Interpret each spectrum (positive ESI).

{"spectrum_id": "S1", "selected_ion_mz": 344.1700, "charge_state": "1+", "Mz": [309.1332, 291.1227, 327.1437, 263.1278, 249.1118, 245.1172, 281.1381, 231.1015, 291.1586, 203.1068, 309.1689, 273.1123, 267.1230, 221.1168, 217.1222, 175.1115, 295.1179, 277.1068, 149.0962, 309.0964, 161.0963, 151.0754, 99.0445, 165.0911, 109.0652, 189.0907, 273.1481, 135.0806], "rel_int": [100, 63, 55, 44, 35, 33, 30, 26, 26, 24, 24, 20, 19, 19, 18, 18, 18, 16, 15, 15, 14, 14, 14, 14, 14, 14, 14, 13], "annotation": ["C16H21O6+ (loss of H2O + NH3)", "C16H19O5+ (loss of 2 H2O + NH3)", "C16H23O7+ (loss of NH3)", "C15H19O4+ (loss of CH7NO3)", "C14H17O4+ (loss of C2H9NO3)", "C15H17O3+ (loss of CH9NO4)", "C15H21O5+ (loss of CH5NO2)", "C14H15O3+", "", "C13H15O2+", "", "C16H17O4+ (loss of H9NO3)", "C14H19O5+ (loss of C2H7NO2)", "C13H17O3+", "C14H17O2+", "", "C15H19O6+ (loss of CH7NO)", "C15H17O5+ (loss of CH9NO2)", "", "", "", "C9H11O2+", "C5H7O2+", "C10H13O2+", "C7H9O+", "C12H13O2+", "", ""]}
Call: Likely formula C16H22O7 ([M+NH4]+, ion C16H26NO7+). Estimated probability 0.96. Retention time: 4.5 min.

{"spectrum_id": "S2", "selected_ion_mz": 314.1595, "charge_state": "1+", "Mz": [279.1228, 297.1332, 261.1126, 205.0859, 233.1172, 215.1068, 189.1273, 247.0963, 251.1276, 219.1017, 191.1067, 265.1068, 243.1015, 237.1119, 205.1221, 159.1168, 261.1484, 187.1117, 279.1576, 177.0910, 171.1168, 201.0909, 173.0961, 125.0963, 163.1117, 145.1011, 99.0446, 233.1525], "rel_int": [100, 57, 44, 32, 30, 27, 26, 23, 18, 17, 13, 13, 13, 12, 12, 12, 11, 11, 11, 10, 10, 10, 10, 9, 7, 7, 7, 6], "annotation": ["C15H19O5+ (loss of H2O + NH3)", "C15H21O6+ (loss of NH3)", "C15H17O4+ (loss of 2 H2O + NH3)", "C12H13O3+", "C14H17O3+ (loss of CH7NO3)", "C14H15O2+ (loss of CH9NO4)", "C13H17O+", "C14H15O4+ (loss of CH9NO2)", "C14H19O4+ (loss of CH5NO2)", "C13H15O3+ (loss of C2H9NO3)", "C12H15O2+", "C14H17O5+ (loss of CH7NO)", "C15H15O3+ (loss of H9NO3)", "C13H17O4+ (loss of C2H7NO2)", "C13H17O2+", "", "", "", "", "C11H13O2+", "C13H15+", "C13H13O2+", "", "C8H13O+", "C11H15O+", "", "C5H7O2+", ""]}
Call: Likely formula C15H20O6 ([M+NH4]+, ion C15H24NO6+). Estimated probability 0.95. Retention time: 4.9 min.

{"spectrum_id": "S3", "selected_ion_mz": 344.1699, "charge_state": "1+", "Mz": [309.1336, 291.1230, 327.1440, 263.1281, 245.1172, 249.1127, 273.1128, 281.1387, 231.1016, 203.1065, 309.0967, 291.1593, 221.1168, 327.1069, 217.1221, 309.1692, 161.0961, 189.0910, 175.1115, 177.0910, 193.0857, 95.0496, 281.1026, 205.0860, 135.0806, 99.0445, 151.0754, 235.1331], "rel_int": [100, 65, 51, 43, 31, 28, 24, 23, 23, 22, 22, 21, 20, 19, 17, 16, 15, 15, 15, 14, 14, 13, 13, 13, 13, 13, 12, 12], "annotation": ["C16H21O6+ (loss of H2O + NH3)", "C16H19O5+ (loss of 2 H2O + NH3)", "C16H23O7+ (loss of NH3)", "C15H19O4+ (loss of CH7NO3)", "C15H17O3+ (loss of CH9NO4)", "C14H17O4+ (loss of C2H9NO3)", "C16H17O4+ (loss of H9NO3)", "C15H21O5+ (loss of CH5NO2)", "C14H15O3+", "C13H15O2+", "", "", "C13H17O3+", "", "C14H17O2+", "", "", "C12H13O2+", "", "C11H13O2+", "C11H13O3+", "", "", "", "", "C5H7O2+", "C9H11O2+", "C14H19O3+"]}
Call: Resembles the [M+NH4]+ spectrum of a known compound (C=C1C(=O)OC2C1CCC(C)C1(CCC(=O)O1)C2(C)O, m/z 298.1649); the precursor differs by +CH2O2. So [M+NH4]+ of C16H22O7. Treat the relationship as a lead only. Retention time: 4.1 min.

{"spectrum_id": "S4", "selected_ion_mz": 309.1327, "charge_state": "1+", "Mz": [309.1328, 291.1234, 245.1178, 203.1065, 273.1129, 263.1284, 121.0650, 231.1002, 273.1489, 189.0908, 161.0961, 249.1108, 291.1608, 217.1221, 175.1116, 109.0652, 231.1367, 157.1011, 123.0806, 119.0857, 199.1118, 185.0960, 227.1068, 187.1121, 99.0445, 145.1012, 83.0498, 133.1012], "rel_int": [100, 43, 28, 27, 22, 21, 21, 20, 19, 19, 19, 19, 18, 17, 17, 15, 14, 13, 13, 13, 13, 13, 12, 12, 12, 11, 11, 11], "annotation": ["C16H21O6+ (precursor)", "C16H19O5+ (loss of H2O)", "C15H17O3+ (loss of CH2O2 + H2O)", "C13H15O2+", "C16H17O4+ (loss of 2 H2O)", "C15H19O4+ (loss of CH2O2)", "C8H9O+", "", "", "C12H13O2+", "", "", "", "C14H17O2+ (loss of C2H4O4)", "", "C7H9O+", "", "", "", "C9H11+", "C14H15O+", "C13H13O+", "C15H15O2+ (loss of CH6O4)", "", "C5H7O2+", "", "C5H7O+", ""]}
Call: Likely formula C16H20O6 ([M+H]+, ion C16H21O6+). Estimated probability 0.93. Retention time: 4.6 min.

{"spectrum_id": "S5", "selected_ion_mz": 402.1761, "charge_state": "1+", "Mz": [367.1393, 349.1286, 349.1658, 321.1342, 367.1768, 331.1552, 303.1236, 339.1445, 331.1178, 307.1182, 385.1471, 261.1122, 135.0804, 361.1272, 289.1080, 151.0756, 95.0496, 125.0598, 275.1284, 161.0962, 99.0443, 215.1074, 191.1065, 219.1010, 123.0808, 163.0751, 177.0910, 109.0652], "rel_int": [100, 70, 48, 42, 39, 35, 35, 32, 31, 28, 26, 24, 23, 23, 22, 22, 22, 21, 21, 21, 20, 20, 20, 20, 20, 20, 19, 19], "annotation": ["C18H23O8+ (loss of H2O + NH3)", "C18H21O7+ (loss of 2 H2O + NH3)", "", "C17H21O6+ (loss of CH7NO3)", "", "", "C17H19O5+ (loss of CH9NO4)", "C17H23O7+ (loss of CH5NO2)", "C18H19O6+ (loss of H9NO3)", "C16H19O6+ (loss of C2H9NO3)", "", "C15H17O4+", "", "", "C16H17O5+", "C9H11O2+", "C6H7O+", "C7H9O2+", "C16H19O4+", "", "C5H7O2+", "C14H15O2+", "C12H15O2+", "C13H15O3+", "", "C10H11O2+", "C11H13O2+", "C7H9O+"]}
Call: Likely formula C18H24O9 ([M+NH4]+, ion C18H28NO9+). Estimated probability 0.90. Retention time: 4.3 min.

{"spectrum_id": "S6", "selected_ion_mz": 309.1328, "charge_state": "1+", "Mz": [309.1320, 291.1230, 231.1015, 291.1593, 203.1063, 249.1123, 245.1175, 263.1280, 117.0912, 189.0910, 273.1484, 217.1221, 175.1116, 161.0961, 231.1373, 273.1125, 119.0857, 245.1539, 137.0598, 157.1011, 187.1116, 171.1167, 123.0805, 159.1169, 145.1012, 189.1273, 199.1116, 135.0804], "rel_int": [100, 75, 63, 59, 52, 46, 45, 45, 44, 41, 41, 40, 36, 35, 35, 34, 33, 33, 31, 30, 29, 29, 29, 27, 27, 27, 27, 26], "annotation": ["C16H21O6+ (precursor)", "C16H19O5+ (loss of H2O)", "C14H15O3+ (loss of C2H6O3)", "", "C13H15O2+", "C14H17O4+ (loss of C2H4O2)", "C15H17O3+ (loss of CH2O2 + H2O)", "C15H19O4+ (loss of CH2O2)", "C6H13O2+", "C12H13O2+", "", "C14H17O2+ (loss of C2H4O4)", "", "", "C15H19O2+ (loss of CH2O4)", "C16H17O4+ (loss of 2 H2O)", "C9H11+", "", "C8H9O2+", "", "", "C13H15+", "", "", "", "C13H17O+", "C14H15O+", ""]}
Call: Composition C16H21O6+; not identified further. Estimated probability 1.00. Retention time: 5.5 min.

{"spectrum_id": "S7", "selected_ion_mz": 297.1330, "charge_state": "1+", "Mz": [279.1230, 189.1273, 233.1171, 215.1067, 261.1126, 159.1168, 297.1318, 187.1116, 191.1066, 173.0961, 219.1015, 171.1168, 205.1221, 145.1012, 177.0910, 251.1271, 261.1486, 243.1015, 119.0857, 161.0961, 135.0805, 237.1110, 201.0910, 147.0805, 131.0856, 109.0651, 279.1590, 105.0701], "rel_int": [100, 78, 65, 64, 62, 48, 46, 38, 37, 35, 34, 29, 28, 27, 26, 24, 21, 20, 20, 19, 19, 19, 19, 18, 18, 18, 17, 17], "annotation": ["C15H19O5+ (loss of H2O)", "C13H17O+", "C14H17O3+ (loss of CH2O2 + H2O)", "C14H15O2+ (loss of CH6O4)", "C15H17O4+ (loss of 2 H2O)", "", "C15H21O6+ (precursor)", "", "C12H15O2+", "", "C13H15O3+ (loss of C2H6O3)", "C13H15+", "C13H17O2+ (loss of C2H4O4)", "", "C11H13O2+", "", "", "C15H15O3+ (loss of 3 H2O)", "C9H11+", "", "", "", "C13H13O2+ (loss of C2H8O4)", "C10H11O+", "C10H11+", "C7H9O+", "", "C8H9+"]}
Call: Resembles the [M+H]+ spectrum of Artemisitene (C=C1C(=O)OC2OC3(C)CCC4C(C)CCC1C24OO3, m/z 281.1384); the precursor differs by +O. That gives C15H20O6 ([M+H]+). Treat the relationship as a lead only. Co-elutes with S2, which gives this ion as a fragment: possibly formed in the source. Retention time: 4.9 min.

{"spectrum_id": "S8", "selected_ion_mz": 205.1433, "charge_state": "1+", "Mz": [115.0756, 97.0652, 159.1169, 145.1012, 187.0390, 131.0854, 75.0448, 159.0807, 187.1113, 163.1118, 177.0903, 163.0743, 135.0804, 105.0704, 87.0810, 131.0690, 119.0856, 145.0647, 187.0730, 177.1272, 131.1066, 79.0548, 121.0651, 117.0700, 107.0858, 93.0703, 133.1013, 149.0964], "rel_int": [100, 67, 16, 14, 14, 11, 10, 9, 8, 7, 7, 7, 7, 7, 6, 6, 6, 6, 5, 5, 5, 5, 5, 5, 4, 4, 4, 4], "annotation": ["C6H11O2+ (loss of C4H10O2)", "C6H9O+", "", "", "", "", "C3H7O2+", "", "", "", "", "", "", "C8H9+", "C5H11O+", "", "C9H11+ (loss of CH10O4)", "", "", "", "C7H15O2+ (loss of C3H6O2)", "C6H7+", "C8H9O+ (loss of C2H12O3)", "C9H9+ (loss of CH12O4)", "C8H11+ (loss of C2H10O4)", "C7H9+", "", ""]}
Call: Likely formula C10H20O4 ([M+H]+, ion C10H21O4+). Estimated probability 0.95. Retention time: 4.5 min.

{"spectrum_id": "S9", "selected_ion_mz": 468.2223, "charge_state": "1+", "Mz": [433.1858, 415.1700, 387.1801, 405.1947, 451.2021, 419.1721, 468.2233, 373.1640, 135.0806, 401.1591, 355.1535, 415.2150, 151.0755, 109.0651, 161.0960, 119.0858, 327.1590, 123.0807, 369.1686, 163.0753, 177.0911, 107.0860, 173.0960, 149.0959, 341.1747, 167.0706, 165.0908, 125.0600], "rel_int": [100, 56, 47, 39, 38, 38, 33, 33, 28, 28, 27, 26, 25, 25, 24, 24, 24, 23, 22, 22, 22, 22, 22, 21, 21, 21, 21, 21], "annotation": ["C23H29O8+ (loss of H2O + NH3)", "", "C22H27O6+ (loss of CH7NO3)", "", "", "", "C23H34NO9+ (precursor)", "C21H25O6+ (loss of C2H9NO3)", "", "C22H25O7+ (loss of CH9NO2)", "C21H23O5+", "", "C9H11O2+", "C7H9O+", "", "C9H11+", "C20H23O4+", "", "C22H25O5+ (loss of CH9NO4)", "C10H11O2+", "C11H13O2+", "C8H11+", "", "", "C21H25O4+", "C9H11O3+", "C10H13O2+", "C7H9O2+"]}
Call: Likely formula C23H30O9 ([M+NH4]+, ion C23H34NO9+). Estimated probability 0.96. Retention time: 6.3 min.

{"spectrum_id": "S10", "selected_ion_mz": 358.1855, "charge_state": "1+", "Mz": [323.1487, 305.1381, 323.1121, 277.1433, 341.1594, 341.1222, 263.1279, 287.1278, 245.1170, 259.1331, 217.1220, 291.1227, 295.1179, 295.1542, 139.0753, 203.1067, 305.1743, 249.1120, 109.0652, 277.1074, 305.1019, 231.1018, 309.1334, 231.1378, 235.0967, 189.0910, 235.1328, 161.0959], "rel_int": [100, 68, 48, 41, 38, 32, 29, 28, 27, 25, 25, 21, 20, 19, 19, 18, 18, 17, 17, 17, 16, 16, 16, 16, 15, 15, 15, 15], "annotation": ["C17H23O6+ (loss of H2O + NH3)", "C17H21O5+ (loss of 2 H2O + NH3)", "", "C16H21O4+ (loss of CH7NO3)", "C17H25O7+ (loss of NH3)", "", "C15H19O4+ (loss of C2H9NO3)", "C17H19O4+ (loss of H9NO3)", "C15H17O3+", "C16H19O3+ (loss of CH9NO4)", "C14H17O2+", "C16H19O5+ (loss of CH9NO2)", "C15H19O6+ (loss of C2H9NO)", "C16H23O5+ (loss of CH5NO2)", "C8H11O2+", "", "", "C14H17O4+", "C7H9O+", "C15H17O5+ (loss of C2H11NO2)", "", "C14H15O3+", "C16H21O6+ (loss of CH7NO)", "C15H19O2+", "", "C12H13O2+", "C14H19O3+", ""]}
Call: Likely formula C17H24O7 ([M+NH4]+, ion C17H28NO7+). Estimated probability 0.96. Retention time: 4.8 min.
Chance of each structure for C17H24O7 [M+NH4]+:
  COC(=O)CC1C(=O)OC2OC3(C)CCC4C(C)CCC1C24OO3 12%
  not listed 88%

{"spectrum_id": "S11", "selected_ion_mz": 402.1764, "charge_state": "1+", "Mz": [367.1386, 349.1279, 321.1334, 385.1494, 349.1650, 331.1538, 303.1230, 361.1269, 261.1126, 339.1441, 109.0650, 289.1071, 331.1179, 307.1181, 367.1768, 151.0755, 367.1004, 303.1589, 177.0905, 189.0908, 219.1006, 215.1064, 125.0599, 243.1015, 173.0957, 95.0496, 201.0915, 233.1176], "rel_int": [100, 75, 46, 37, 34, 31, 30, 27, 26, 24, 23, 22, 22, 22, 21, 20, 20, 20, 19, 19, 19, 19, 19, 19, 18, 18, 18, 18], "annotation": ["C18H23O8+ (loss of H2O + NH3)", "C18H21O7+ (loss of 2 H2O + NH3)", "C17H21O6+ (loss of CH7NO3)", "C18H25O9+ (loss of NH3)", "", "", "C17H19O5+ (loss of CH9NO4)", "", "C15H17O4+", "C17H23O7+ (loss of CH5NO2)", "C7H9O+", "C16H17O5+", "C18H19O6+ (loss of H9NO3)", "C16H19O6+ (loss of C2H9NO3)", "", "C9H11O2+", "", "", "C11H13O2+", "C12H13O2+", "C13H15O3+", "C14H15O2+", "C7H9O2+", "C15H15O3+", "", "C6H7O+", "C13H13O2+", "C14H17O3+"]}
Call: Likely formula C18H24O9 ([M+NH4]+, ion C18H28NO9+). Estimated probability 0.90. Retention time: 3.9 min.

{"spectrum_id": "S12", "selected_ion_mz": 297.1329, "charge_state": "1+", "Mz": [279.1230, 219.1017, 233.1170, 297.1317, 191.1066, 177.0909, 173.0961, 223.0960, 279.1591, 261.1124, 261.1489, 205.0860, 205.1220, 251.1271, 135.0805, 237.1107, 201.0909, 119.0856, 159.1167, 107.0859, 145.1011, 149.0962, 187.1115, 219.1371, 247.0963, 215.1069, 233.1532, 159.0804], "rel_int": [100, 90, 77, 77, 74, 71, 66, 62, 62, 59, 59, 56, 56, 55, 52, 52, 48, 48, 46, 46, 46, 45, 44, 44, 43, 43, 43, 40], "annotation": ["C15H19O5+ (loss of H2O)", "C13H15O3+ (loss of C2H6O3)", "C14H17O3+ (loss of CH2O2 + H2O)", "C15H21O6+ (precursor)", "C12H15O2+", "C11H13O2+", "", "C12H15O4+ (loss of C3H6O2)", "", "C15H17O4+ (loss of 2 H2O)", "", "C12H13O3+ (loss of C3H8O3)", "C13H17O2+ (loss of C2H4O4)", "C14H19O4+ (loss of CH2O2)", "", "", "C13H13O2+ (loss of C2H8O4)", "C9H11+", "", "C8H11+", "", "", "", "C14H19O2+ (loss of CH2O4)", "C14H15O4+ (loss of CH6O2)", "C14H15O2+ (loss of CH6O4)", "", "C11H11O+"]}
Call: Likely formula C15H20O6 ([M+H]+, ion C15H21O6+). Estimated probability 0.95. Retention time: 5.3 min.

{"spectrum_id": "S13", "selected_ion_mz": 351.1429, "charge_state": "1+", "Mz": [351.1426, 333.1338, 287.1288, 333.1716, 315.1230, 245.1164, 291.1234, 305.1386, 315.1594, 273.1136, 319.1260, 113.0964, 227.1068, 241.1221, 259.1338, 81.0705, 199.1117, 269.1176, 269.1539, 203.1061, 173.0959, 109.0652, 217.1216, 135.0805, 161.0962, 123.0806, 187.1115, 287.1645], "rel_int": [100, 39, 24, 23, 22, 21, 19, 19, 19, 19, 17, 16, 16, 15, 15, 15, 15, 15, 15, 14, 14, 14, 13, 13, 13, 13, 13, 12], "annotation": ["C18H23O7+ (precursor)", "C18H21O6+ (loss of H2O)", "", "", "C18H19O5+ (loss of 2 H2O)", "C15H17O3+", "C16H19O5+ (loss of C2H4O2)", "C17H21O5+ (loss of CH2O2)", "", "", "", "C7H13O+", "C15H15O2+", "C16H17O2+", "C16H19O3+ (loss of C2H4O4)", "C6H9+", "C14H15O+", "C17H17O3+ (loss of CH6O4)", "", "C13H15O2+", "", "C7H9O+", "C14H17O2+", "", "", "", "", ""]}
Call: Likely formula C18H22O7 ([M+H]+, ion C18H23O7+). Estimated probability 0.95. Retention time: 4.7 min.

{"spectrum_id": "S14", "selected_ion_mz": 314.1595, "charge_state": "1+", "Mz": [279.1226, 297.1338, 261.1127, 233.1171, 251.1278, 219.1015, 191.1067, 215.1071, 205.1223, 237.1120, 173.0959, 297.0974, 187.1118, 177.0909, 201.0909, 279.0879, 243.1018, 261.1485, 145.1010, 163.0755, 175.1117, 279.1578, 99.0445, 159.0806, 159.1168, 217.1228, 109.0652, 205.0857], "rel_int": [100, 76, 52, 49, 38, 32, 25, 21, 19, 18, 15, 15, 15, 13, 13, 12, 12, 11, 11, 11, 11, 10, 10, 10, 10, 10, 9, 9], "annotation": ["C15H19O5+ (loss of H2O + NH3)", "C15H21O6+ (loss of NH3)", "C15H17O4+ (loss of 2 H2O + NH3)", "C14H17O3+ (loss of CH7NO3)", "C14H19O4+ (loss of CH5NO2)", "C13H15O3+ (loss of C2H9NO3)", "C12H15O2+", "C14H15O2+ (loss of CH9NO4)", "C13H17O2+", "", "", "", "", "C11H13O2+", "C13H13O2+", "", "C15H15O3+ (loss of H9NO3)", "", "", "C10H11O2+", "", "", "C5H7O2+", "C11H11O+", "", "C14H17O2+ (loss of CH7NO4)", "C7H9O+", "C12H13O3+"]}
Call: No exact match. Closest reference: Ambrosic acid, C=C(C(=O)O)C1CC2(C)C(=O)CCC23OC1CC3C ([M+NH4]+ 282.1700), shifted by +31.9898 (+O2). Ion C15H24NO6+, neutral C15H20O6. Treat the relationship as a lead only. Retention time: 4.2 min.

{"spectrum_id": "S15", "selected_ion_mz": 342.1542, "charge_state": "1+", "Mz": [307.1180, 325.1285, 289.1075, 279.1227, 261.1125, 307.1544, 289.1435, 247.0962, 219.1016, 87.0446, 100.1125, 265.1078, 201.0909, 243.1011, 233.1168, 261.1483, 325.1644, 215.1065, 243.1379, 191.1067, 217.1225, 173.0960, 271.1319, 177.0910, 229.1220, 205.0863, 187.1118, 99.0446], "rel_int": [100, 86, 45, 45, 44, 40, 34, 28, 27, 26, 25, 23, 22, 21, 21, 20, 19, 19, 19, 18, 17, 16, 15, 14, 14, 14, 14, 14], "annotation": ["C16H19O6+ (loss of H2O + NH3)", "C16H21O7+ (loss of NH3)", "C16H17O5+ (loss of 2 H2O + NH3)", "C15H19O5+ (loss of CH5NO2)", "C15H17O4+ (loss of CH7NO3)", "", "", "C14H15O4+ (loss of C2H9NO3)", "C13H15O3+", "C4H7O2+", "", "C14H17O5+ (loss of C2H7NO2)", "C13H13O2+", "C15H15O3+ (loss of CH9NO4)", "C14H17O3+", "", "", "C14H15O2+", "", "C12H15O2+", "C14H17O2+", "", "", "C11H13O2+", "C15H17O2+", "C12H13O3+", "", "C5H7O2+"]}
Call: Composition C16H24NO7+; not identified further. Estimated probability 1.00. Retention time: 4.1 min.

{"spectrum_id": "S16", "selected_ion_mz": 353.1591, "charge_state": "1+", "Mz": [353.1580, 335.1495, 275.1281, 289.1437, 119.0858, 317.1750, 215.1066, 229.1220, 317.1387, 159.1169, 123.0806, 109.0651, 257.1175, 173.0962, 187.1118, 335.1857, 107.0858, 243.1380, 135.0805, 201.1274, 307.1545, 321.1340, 336.1514, 247.1323, 161.0961, 303.1245, 233.1169, 149.0960], "rel_int": [100, 70, 54, 47, 47, 46, 44, 44, 43, 42, 42, 42, 41, 41, 40, 40, 39, 39, 37, 36, 36, 36, 36, 35, 35, 34, 34, 34], "annotation": ["C18H25O7+ (precursor)", "C18H23O6+ (loss of H2O)", "C16H19O4+ (loss of C2H6O3)", "C17H21O4+ (loss of CH2O2 + H2O)", "C9H11+", "", "C14H15O2+", "C15H17O2+", "C18H21O5+ (loss of 2 H2O)", "", "", "C7H9O+", "C16H17O3+ (loss of C2H8O4)", "", "", "", "C8H11+", "C16H19O2+", "", "C14H17O+", "C17H23O5+ (loss of CH2O2)", "C17H21O6+ (loss of CH4O)", "", "C15H19O3+", "", "", "C14H17O3+", ""]}
Call: Composition C18H25O7+; not identified further. Estimated probability 1.00. Retention time: 6.1 min.

{"spectrum_id": "S17", "selected_ion_mz": 395.1698, "charge_state": "1+", "Mz": [395.1681, 377.1595, 359.1484, 271.1332, 331.1540, 378.1598, 313.1434, 135.0805, 317.1389, 123.0806, 299.1281, 109.0652, 161.0961, 243.1375, 119.0856, 151.0753, 165.0909, 95.0496, 107.0858, 149.0961, 359.1858, 173.0961, 349.1646, 229.1222, 189.0912, 157.1011, 139.0754, 360.1502], "rel_int": [100, 46, 35, 28, 26, 24, 23, 22, 22, 21, 21, 20, 20, 20, 20, 19, 19, 19, 18, 18, 18, 18, 17, 17, 17, 17, 17, 17], "annotation": ["C20H27O8+ (precursor)", "C20H25O7+ (loss of H2O)", "C20H23O6+ (loss of 2 H2O)", "C17H19O3+", "C19H23O5+ (loss of CH2O2 + H2O)", "", "C19H21O4+ (loss of CH6O4)", "", "C18H21O5+ (loss of C2H6O3)", "", "C18H19O4+ (loss of C2H8O4)", "C7H9O+", "", "C16H19O2+", "C9H11+", "C9H11O2+", "C10H13O2+", "C6H7O+", "C8H11+", "", "", "", "C19H25O6+ (loss of CH2O2)", "C15H17O2+", "C12H13O2+", "", "C8H11O2+", ""]}
Call: Composition C20H27O8+; not identified further. Estimated probability 1.00. Retention time: 5.4 min.

{"spectrum_id": "S18", "selected_ion_mz": 416.1918, "charge_state": "1+", "Mz": [381.1540, 363.1435, 335.1482, 363.1812, 321.1333, 317.1380, 345.1701, 345.1327, 303.1229, 349.1283, 151.0752, 109.0650, 99.0446, 123.0806, 381.1151, 275.1280, 257.1175, 165.0911, 399.1712, 95.0496, 367.1388, 353.1614, 125.0599, 381.1930, 229.1223, 285.1118, 135.0805, 181.0862], "rel_int": [100, 81, 41, 39, 38, 37, 35, 31, 29, 28, 28, 28, 28, 26, 26, 25, 25, 25, 24, 24, 24, 23, 23, 22, 22, 22, 22, 21], "annotation": ["C19H25O8+ (loss of H2O + NH3)", "C19H23O7+ (loss of 2 H2O + NH3)", "C18H23O6+ (loss of CH7NO3)", "", "C17H21O6+ (loss of C2H9NO3)", "C18H21O5+ (loss of CH9NO4)", "", "C19H21O6+ (loss of H9NO3)", "C17H19O5+", "C18H21O7+ (loss of CH9NO2)", "C9H11O2+", "C7H9O+", "C5H7O2+", "", "", "C16H19O4+", "C16H17O3+", "C10H13O2+", "", "C6H7O+", "C18H23O8+ (loss of CH7NO)", "", "C7H9O2+", "", "", "C17H17O4+", "", "C10H13O3+"]}
Call: Likely formula C19H26O9 ([M+NH4]+, ion C19H30NO9+). Estimated probability 0.97. Retention time: 4.6 min.

{"spectrum_id": "S19", "selected_ion_mz": 421.1847, "charge_state": "1+", "Mz": [421.1850, 403.1753, 385.1623, 123.0805, 109.0651, 297.1484, 339.1584, 357.1698, 135.0805, 119.0858, 161.0963, 107.0860, 343.1541, 203.1067, 187.1118, 105.0702, 189.0909, 173.0959, 145.1011, 159.0803, 325.1436, 283.1328, 125.0598, 241.1217, 137.0601, 165.0910, 121.0650, 95.0496], "rel_int": [100, 36, 23, 19, 19, 19, 18, 18, 18, 18, 16, 16, 15, 14, 14, 14, 14, 14, 14, 13, 13, 13, 13, 13, 13, 13, 13, 13], "annotation": ["C22H29O8+ (precursor)", "C22H27O7+ (loss of H2O)", "", "", "C7H9O+", "C19H21O3+", "C21H23O4+ (loss of CH6O4)", "C21H25O5+ (loss of CH2O2 + H2O)", "", "C9H11+", "", "C8H11+", "C20H23O5+ (loss of C2H6O3)", "C13H15O2+", "", "C8H9+", "C12H13O2+", "", "", "C11H11O+", "C20H21O4+ (loss of C2H8O4)", "C18H19O3+", "C7H9O2+", "C16H17O2+", "C8H9O2+", "C10H13O2+", "C8H9O+", "C6H7O+"]}
Call: Likely formula C22H28O8 ([M+H]+, ion C22H29O8+). Estimated probability 0.92. Retention time: 5.5 min.

{"spectrum_id": "S20", "selected_ion_mz": 185.0808, "charge_state": "1+", "Mz": [185.0809, 125.0598, 153.0546, 139.0753, 109.0651, 121.1013, 167.1065, 84.9602, 107.0859, 111.0807, 81.0704, 97.0652, 85.0653, 111.0443, 125.0961, 79.0548, 149.0960, 93.0703, 107.0495, 139.1115, 123.0805, 95.0861, 167.0703, 97.0288, 123.1170, 83.0496, 143.9967, 135.0441], "rel_int": [100, 24, 24, 17, 8, 8, 8, 7, 6, 6, 6, 6, 5, 4, 4, 4, 4, 4, 3, 3, 3, 3, 2, 2, 2, 2, 2, 2], "annotation": ["C9H13O4+ (precursor)", "C7H9O2+ (loss of C2H4O2)", "C8H9O3+ (loss of CH4O)", "C8H11O2+ (loss of CH2O2)", "C7H9O+ (loss of C2H4O3)", "", "", "", "C8H11+ (loss of CH2O4)", "C7H11O+ (loss of C2H2O3)", "C6H9+", "C6H9O+ (loss of C3H4O3)", "C5H9O+", "C6H7O2+ (loss of C3H6O2)", "", "C6H7+", "", "C7H9+ (loss of C2H4O4)", "C7H7O+ (loss of C2H6O3)", "", "", "C7H11+ (loss of C2H2O4)", "C9H11O3+ (loss of H2O)", "C5H5O2+ (loss of C4H8O2)", "", "C5H7O+", "", "C8H7O2+ (loss of CH6O2)"]}
Call: Likely formula C9H12O4 ([M+H]+, ion C9H13O4+). Estimated probability 0.83. Retention time: 4.0 min.

{"spectrum_id": "S21", "selected_ion_mz": 310.1647, "charge_state": "1+", "Mz": [275.1277, 257.1172, 293.1382, 229.1223, 187.1118, 167.0704, 239.1066, 215.1067, 247.1328, 99.0445, 233.1171, 242.0936, 201.1274, 127.0755, 211.1118, 85.0653, 109.0652, 310.1674, 81.0705, 149.0597, 169.1009, 173.0961, 121.0651, 165.0909, 292.1592, 205.1225, 183.1167, 159.1168], "rel_int": [100, 75, 68, 54, 30, 30, 26, 17, 16, 16, 16, 14, 14, 13, 11, 11, 10, 10, 10, 10, 7, 7, 6, 6, 6, 6, 6, 5], "annotation": ["C16H19O4+ (loss of H2O + NH3)", "C16H17O3+ (loss of 2 H2O + NH3)", "C16H21O5+ (loss of NH3)", "C15H17O2+ (loss of CH7NO3)", "", "", "C16H15O2+ (loss of H9NO3)", "C14H15O2+ (loss of C2H9NO3)", "C15H19O3+ (loss of CH5NO2)", "C5H7O2+", "", "", "C14H17O+", "C7H11O2+", "C15H15O+ (loss of CH9NO4)", "C5H9O+", "C7H9O+", "C16H24NO5+ (precursor)", "C6H9+", "", "C13H13+", "", "", "", "", "C13H17O2+", "C14H15+", ""]}
Call: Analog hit: Ambrosic acid | C=C(C(=O)O)C1CC2(C)C(=O)CCC23OC1CC3C | [M+NH4]+ | delta +27.9949 | +CO. Ion C16H24NO5+, neutral C16H20O5. Treat the relationship as a lead only. Retention time: 5.9 min.

{"spectrum_id": "S22", "selected_ion_mz": 353.1590, "charge_state": "1+", "Mz": [353.1577, 335.1488, 275.1281, 289.1438, 229.1223, 317.1383, 215.1068, 317.1751, 247.1324, 123.0806, 335.1856, 187.1116, 336.1510, 243.1380, 161.0959, 109.0652, 173.0961, 271.1331, 119.0856, 107.0859, 257.1172, 318.1404, 191.1067, 145.1011, 135.0804, 307.1544, 321.1335, 133.1013], "rel_int": [100, 77, 54, 51, 48, 47, 43, 40, 39, 38, 38, 37, 37, 36, 35, 33, 32, 32, 31, 31, 31, 31, 30, 30, 30, 30, 29, 28], "annotation": ["C18H25O7+ (precursor)", "C18H23O6+ (loss of H2O)", "C16H19O4+ (loss of C2H6O3)", "C17H21O4+ (loss of CH2O2 + H2O)", "C15H17O2+", "C18H21O5+ (loss of 2 H2O)", "C14H15O2+", "", "C15H19O3+", "", "", "", "", "C16H19O2+", "", "C7H9O+", "", "C17H19O3+ (loss of CH6O4)", "C9H11+", "C8H11+", "C16H17O3+ (loss of C2H8O4)", "", "C12H15O2+", "", "", "C17H23O5+ (loss of CH2O2)", "C17H21O6+ (loss of CH4O)", ""]}
Call: Composition C18H25O7+; not identified further. Estimated probability 1.00. Retention time: 5.8 min.

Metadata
Source given for the study: environmental samples
MS platform: Q Exactive
Preparation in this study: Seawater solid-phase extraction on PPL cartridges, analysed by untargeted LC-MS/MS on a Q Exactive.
Extract: PPL solid-phase extraction
Material: coastal sea water DOM
Dataset: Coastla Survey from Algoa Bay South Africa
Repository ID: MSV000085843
